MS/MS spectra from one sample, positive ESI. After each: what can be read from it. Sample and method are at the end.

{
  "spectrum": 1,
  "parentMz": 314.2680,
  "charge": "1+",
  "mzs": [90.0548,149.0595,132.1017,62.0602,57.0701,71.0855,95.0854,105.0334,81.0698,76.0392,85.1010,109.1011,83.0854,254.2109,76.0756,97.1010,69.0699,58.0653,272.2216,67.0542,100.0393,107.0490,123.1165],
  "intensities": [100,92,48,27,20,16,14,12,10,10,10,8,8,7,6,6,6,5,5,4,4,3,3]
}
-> The ion is C18H36NO3+. Likely class: Carboxylic acids and derivatives. Confidence 0.99. Observed at 462 s.

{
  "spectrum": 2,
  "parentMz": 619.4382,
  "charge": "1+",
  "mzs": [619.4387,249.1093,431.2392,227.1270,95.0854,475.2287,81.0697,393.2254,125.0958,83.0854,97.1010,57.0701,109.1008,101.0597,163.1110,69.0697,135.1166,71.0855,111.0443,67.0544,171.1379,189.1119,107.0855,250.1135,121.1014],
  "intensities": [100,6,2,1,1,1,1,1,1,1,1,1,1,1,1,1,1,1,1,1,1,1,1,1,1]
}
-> Ion C31H64NaO10+, likely [M+Na]+ of C31H64O10; structure open. Likely class: Organooxygen compounds. This ion alone may not settle the call. Confidence 0.90. Observed at 444 s.

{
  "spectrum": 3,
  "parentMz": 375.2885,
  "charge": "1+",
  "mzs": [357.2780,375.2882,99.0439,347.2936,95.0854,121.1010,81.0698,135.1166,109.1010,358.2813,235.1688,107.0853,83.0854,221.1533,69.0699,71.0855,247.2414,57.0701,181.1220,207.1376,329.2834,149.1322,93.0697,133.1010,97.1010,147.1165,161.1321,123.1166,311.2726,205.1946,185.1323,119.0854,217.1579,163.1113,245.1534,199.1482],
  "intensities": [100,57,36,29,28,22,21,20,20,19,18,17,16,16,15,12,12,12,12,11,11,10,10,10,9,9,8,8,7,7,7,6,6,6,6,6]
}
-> The ion is C24H39O3+. Confidence 0.98. Observed at 465 s.

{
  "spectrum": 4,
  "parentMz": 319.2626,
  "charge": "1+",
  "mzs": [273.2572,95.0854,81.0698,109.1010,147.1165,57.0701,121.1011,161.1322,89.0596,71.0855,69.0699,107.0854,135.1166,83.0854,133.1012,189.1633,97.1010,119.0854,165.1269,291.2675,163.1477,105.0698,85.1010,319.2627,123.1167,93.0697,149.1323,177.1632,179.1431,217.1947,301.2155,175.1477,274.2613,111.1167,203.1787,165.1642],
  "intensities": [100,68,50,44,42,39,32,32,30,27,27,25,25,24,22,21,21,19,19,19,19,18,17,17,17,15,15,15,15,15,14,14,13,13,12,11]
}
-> Fragment formulas: 273.2572 C20H33+, 147.1165 C11H15+, 109.1010 C8H13+, 95.0854 C7H11+, 81.0698 C6H9+, 57.0701 C4H9+. The ion is C21H35O2+. Confidence 1.00. Observed at 465 s.

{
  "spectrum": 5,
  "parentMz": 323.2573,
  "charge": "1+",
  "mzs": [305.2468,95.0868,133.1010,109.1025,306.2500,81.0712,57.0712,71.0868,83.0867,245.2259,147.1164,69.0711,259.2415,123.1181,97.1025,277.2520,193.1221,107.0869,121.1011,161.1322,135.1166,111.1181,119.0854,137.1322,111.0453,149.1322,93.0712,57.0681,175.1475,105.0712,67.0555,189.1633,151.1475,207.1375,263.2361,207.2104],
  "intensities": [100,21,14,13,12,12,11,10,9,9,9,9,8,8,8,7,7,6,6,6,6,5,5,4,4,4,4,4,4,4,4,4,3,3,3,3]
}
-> The ion is C20H35O3+. Confidence 1.00. Observed at 450 s.

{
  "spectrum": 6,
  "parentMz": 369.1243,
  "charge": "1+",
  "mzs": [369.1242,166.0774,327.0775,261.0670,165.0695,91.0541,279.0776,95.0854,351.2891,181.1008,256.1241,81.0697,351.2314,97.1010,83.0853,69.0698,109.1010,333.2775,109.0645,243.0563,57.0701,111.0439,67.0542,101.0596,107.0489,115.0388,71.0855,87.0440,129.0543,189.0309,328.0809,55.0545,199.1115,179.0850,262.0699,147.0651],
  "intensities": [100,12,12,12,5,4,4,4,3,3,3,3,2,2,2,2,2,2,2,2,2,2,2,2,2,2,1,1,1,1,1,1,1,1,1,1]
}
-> Ion C21H22O4P+, likely [M+H]+ of C21H21O4P; structure open. Likely class: Organic phosphoric acids and derivatives. Confidence 0.94. Observed at 441 s.
Possible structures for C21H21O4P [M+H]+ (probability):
  Tri-o-tolyl phosphate, Cc1ccccc1OP(=O)(Oc1ccccc1C)Oc1ccccc1C, p=30%
  Tris(4-methylphenyl) phosphate, Cc1ccc(OP(=O)(Oc2ccc(C)cc2)Oc2ccc(C)cc2)cc1, p=30%
  Tri-m-Tolyl Phosphate, Cc1cccc(OP(=O)(Oc2cccc(C)c2)Oc2cccc(C)c2)c1, p=10%
  something else, p=30%

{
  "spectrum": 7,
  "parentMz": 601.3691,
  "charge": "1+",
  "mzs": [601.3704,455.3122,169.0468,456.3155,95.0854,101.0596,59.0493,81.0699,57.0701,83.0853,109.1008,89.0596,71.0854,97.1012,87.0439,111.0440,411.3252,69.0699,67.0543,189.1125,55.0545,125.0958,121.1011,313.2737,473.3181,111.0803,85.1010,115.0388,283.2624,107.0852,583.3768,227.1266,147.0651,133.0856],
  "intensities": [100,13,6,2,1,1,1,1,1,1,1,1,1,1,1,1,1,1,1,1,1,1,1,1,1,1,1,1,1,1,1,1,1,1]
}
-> Fragments: 455.3122 C27H44NaO4+, 169.0468 C6H10NaO4+, 101.0596 C5H9O2+, 95.0854 C7H11+, 81.0699 C6H9+, 59.0493 C3H7O+. Ion C33H54NaO8+, likely [M+Na]+ of C33H54O8; structure open. Confidence 0.93. Observed at 467 s.

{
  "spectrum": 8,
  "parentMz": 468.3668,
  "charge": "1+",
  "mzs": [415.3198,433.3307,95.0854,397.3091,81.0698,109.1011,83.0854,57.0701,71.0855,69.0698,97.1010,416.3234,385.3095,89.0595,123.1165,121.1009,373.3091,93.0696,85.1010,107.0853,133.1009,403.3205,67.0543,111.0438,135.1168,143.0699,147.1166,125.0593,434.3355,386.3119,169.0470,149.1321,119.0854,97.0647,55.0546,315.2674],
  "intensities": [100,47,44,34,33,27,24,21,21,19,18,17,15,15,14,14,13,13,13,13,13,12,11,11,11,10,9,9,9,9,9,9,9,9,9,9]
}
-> Peaks explained: 433.3307 C27H45O4+, 415.3198 C27H43O3+. Ion C27H50NO5+, likely [M+NH4]+ of C27H46O5; structure open. Confidence 0.97. Observed at 459 s.

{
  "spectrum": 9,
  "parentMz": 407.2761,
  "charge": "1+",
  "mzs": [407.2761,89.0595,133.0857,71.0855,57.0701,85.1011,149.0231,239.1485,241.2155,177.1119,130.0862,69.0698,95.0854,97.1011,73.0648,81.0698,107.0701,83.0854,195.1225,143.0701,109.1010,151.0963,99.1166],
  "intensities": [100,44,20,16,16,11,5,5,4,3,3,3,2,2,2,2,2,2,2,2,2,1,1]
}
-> Ion C22H40NaO5+, likely [M+Na]+ of C22H40O5; structure open. This ion alone may not settle the call. Confidence 0.92. Observed at 442 s.

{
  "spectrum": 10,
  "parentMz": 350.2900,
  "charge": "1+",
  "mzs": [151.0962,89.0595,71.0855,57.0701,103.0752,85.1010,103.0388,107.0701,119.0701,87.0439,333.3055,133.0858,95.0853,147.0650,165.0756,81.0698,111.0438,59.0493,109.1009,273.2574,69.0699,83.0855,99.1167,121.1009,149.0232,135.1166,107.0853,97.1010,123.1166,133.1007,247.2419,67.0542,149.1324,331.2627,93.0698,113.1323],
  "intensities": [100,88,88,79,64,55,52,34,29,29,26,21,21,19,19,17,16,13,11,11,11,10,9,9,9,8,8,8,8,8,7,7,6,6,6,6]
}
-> Peaks explained: 151.0962 C6H15O4+, 71.0855 C5H11+, 57.0701 C4H9+. Ion C18H40NO5+, likely [M+NH4]+ of C18H36O5; structure open. Confidence 0.97. Observed at 440 s.

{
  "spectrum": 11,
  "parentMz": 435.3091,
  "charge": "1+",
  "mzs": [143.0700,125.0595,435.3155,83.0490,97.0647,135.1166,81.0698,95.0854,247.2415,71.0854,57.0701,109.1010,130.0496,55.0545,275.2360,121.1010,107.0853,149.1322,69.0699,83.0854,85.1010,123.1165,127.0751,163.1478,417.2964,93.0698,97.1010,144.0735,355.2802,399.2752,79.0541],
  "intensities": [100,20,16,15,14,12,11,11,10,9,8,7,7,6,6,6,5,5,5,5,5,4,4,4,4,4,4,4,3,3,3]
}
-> The ion is C26H43O5+. Confidence 0.99. Observed at 444 s.

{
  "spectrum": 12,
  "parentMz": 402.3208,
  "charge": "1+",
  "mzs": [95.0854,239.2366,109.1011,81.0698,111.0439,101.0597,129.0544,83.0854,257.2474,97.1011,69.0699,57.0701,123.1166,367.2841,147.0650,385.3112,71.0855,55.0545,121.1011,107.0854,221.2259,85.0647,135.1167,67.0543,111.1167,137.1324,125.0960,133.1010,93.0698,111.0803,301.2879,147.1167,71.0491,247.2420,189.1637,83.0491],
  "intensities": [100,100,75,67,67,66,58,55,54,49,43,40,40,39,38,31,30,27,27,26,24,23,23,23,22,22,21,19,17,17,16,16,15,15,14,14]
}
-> Fragments: 239.2366 C16H31O+, 95.0854 C7H11+. Ion C22H44NO5+, likely [M+NH4]+ of C22H40O5; structure open. Confidence 0.99. Observed at 440 s.

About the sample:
Source given for the study: built environment
MS platform: Q Exactive
Study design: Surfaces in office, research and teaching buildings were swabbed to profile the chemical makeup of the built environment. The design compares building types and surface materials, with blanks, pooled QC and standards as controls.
Sample metadata: setting: research building; material: metal surface swab; extract: 50% ethanol; surface location: stair_handrail; method: C18 positive ESI Q Exactive Plus
Title: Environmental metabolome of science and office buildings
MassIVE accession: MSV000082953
